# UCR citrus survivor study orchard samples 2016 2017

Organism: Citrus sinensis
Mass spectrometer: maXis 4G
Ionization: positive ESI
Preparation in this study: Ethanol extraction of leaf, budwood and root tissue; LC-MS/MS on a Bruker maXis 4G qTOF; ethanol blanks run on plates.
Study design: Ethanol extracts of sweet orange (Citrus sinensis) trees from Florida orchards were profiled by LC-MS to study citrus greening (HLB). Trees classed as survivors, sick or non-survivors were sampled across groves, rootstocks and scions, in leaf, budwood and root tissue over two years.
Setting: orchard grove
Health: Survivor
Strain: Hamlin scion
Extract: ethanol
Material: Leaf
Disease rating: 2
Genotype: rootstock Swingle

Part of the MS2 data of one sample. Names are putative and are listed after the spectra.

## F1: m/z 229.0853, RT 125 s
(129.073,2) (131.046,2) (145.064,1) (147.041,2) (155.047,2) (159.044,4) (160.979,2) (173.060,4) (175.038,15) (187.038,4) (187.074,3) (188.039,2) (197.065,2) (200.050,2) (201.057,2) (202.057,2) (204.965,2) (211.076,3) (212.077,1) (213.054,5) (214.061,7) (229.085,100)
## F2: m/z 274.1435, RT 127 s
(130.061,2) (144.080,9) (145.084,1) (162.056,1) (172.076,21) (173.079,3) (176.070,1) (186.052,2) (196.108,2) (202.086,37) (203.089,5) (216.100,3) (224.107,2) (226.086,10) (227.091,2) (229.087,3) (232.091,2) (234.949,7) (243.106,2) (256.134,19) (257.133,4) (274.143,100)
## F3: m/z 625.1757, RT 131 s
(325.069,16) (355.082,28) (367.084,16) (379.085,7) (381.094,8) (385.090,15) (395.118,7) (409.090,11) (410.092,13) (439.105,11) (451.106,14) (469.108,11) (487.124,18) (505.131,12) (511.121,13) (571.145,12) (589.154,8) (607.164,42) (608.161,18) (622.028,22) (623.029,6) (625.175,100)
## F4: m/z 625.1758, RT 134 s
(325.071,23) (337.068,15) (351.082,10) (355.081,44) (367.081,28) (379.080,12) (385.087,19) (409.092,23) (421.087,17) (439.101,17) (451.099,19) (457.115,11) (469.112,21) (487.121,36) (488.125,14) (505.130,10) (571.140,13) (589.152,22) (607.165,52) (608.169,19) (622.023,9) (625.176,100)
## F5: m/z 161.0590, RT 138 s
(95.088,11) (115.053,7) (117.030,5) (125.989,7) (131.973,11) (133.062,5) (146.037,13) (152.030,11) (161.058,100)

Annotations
F1 (229.0853): C14H13O3+; most likely C14H12O3 as [M+H]+. No structure assigned.
Chance of each structure for C14H12O3 [M+H]+: Seselin, CC1(C)C=Cc2c(ccc3ccc(=O)oc23)O1 (0.18); Xanthyletin, CC1(C)C=Cc2cc3ccc(=O)oc3cc2O1 (0.11); something else (0.71)
Peaks: 145.064: C10H9O+ (C4H4O2 lost); 159.044: C10H7O2+ (C4H6O lost); 173.060: C11H9O2+ (C3H4O lost); 175.038: C10H7O3+ (C4H6 lost); 187.038: C11H7O3+ (C3H6 lost); 187.074: C12H11O2+ (C2H2O lost); 211.076: C14H11O2+ (H2O lost); 213.054: C13H9O3+ (CH4 lost); 229.085: C14H13O3+ precursor
F2 (274.1435): C16H20NO3+; most likely C16H19NO3 as [M+H]+. No structure assigned. (p = 0.90).
Chance of each structure: COc1c(CC2OC2(C)C)c(=O)n(C)c2ccccc12 as [M+H]+ (0.14); Edulinine, COc1c(CC(O)C(C)(C)O)c(=O)n(C)c2ccccc12 as [M+H-H2O]+ (0.11); Orijanone, COc1c(CC(=O)C(C)C)c(=O)n(C)c2ccccc12 as [M+H]+ (0.11); COc1c2c(nc3c(C)cccc13)OC(C(C)(C)O)C2 as [M+H]+ (in silico) (0.06); something else (0.58)
Peaks: 144.080: C10H10N+; 172.076: C11H10NO+; 202.086: C12H12NO2+ (C4H8O lost); 216.100: C13H14NO2+ (C3H6O lost); 224.107: C15H14NO+ (CH6O2 lost); 226.086: C14H12NO2+ (C2H8O lost); 229.087: C14H13O3+ (C2H7N lost); 256.134: C16H18NO2+ (H2O lost); 274.143: C16H20NO3+ precursor
F3 (625.1757): Ion formula C28H33O16+; adduct and structure open. (p = 0.99).
Peaks: 325.069: C18H13O6+; 355.082: C19H15O7+; 379.085: C14H19O12+; 381.094: C21H17O7+; 385.090: C20H17O8+; 395.118: C15H23O12+; 439.105: C16H23O14+; 451.106: C17H23O14+; 487.124: C24H23O11+; 505.131: C24H25O12+; 511.121: C26H23O11+; 571.145: C28H27O13+ (3 H2O lost); 589.154: C28H29O14+ (2 H2O lost); 607.164: C28H31O15+ (H2O lost); 625.175: C28H33O16+ precursor
F4 (625.1758): Ion formula C28H33O16+; adduct and structure open.
Peaks: 325.071: C18H13O6+; 337.068: C19H13O6+; 355.081: C19H15O7+; 367.081: C20H15O7+; 487.121: C24H23O11+; 505.130: C24H25O12+; 571.140: C28H27O13+ (3 H2O lost); 589.152: C28H29O14+ (2 H2O lost); 607.165: C28H31O15+ (H2O lost); 625.176: C28H33O16+ precursor
F5 (161.0590): No confident match or formula.
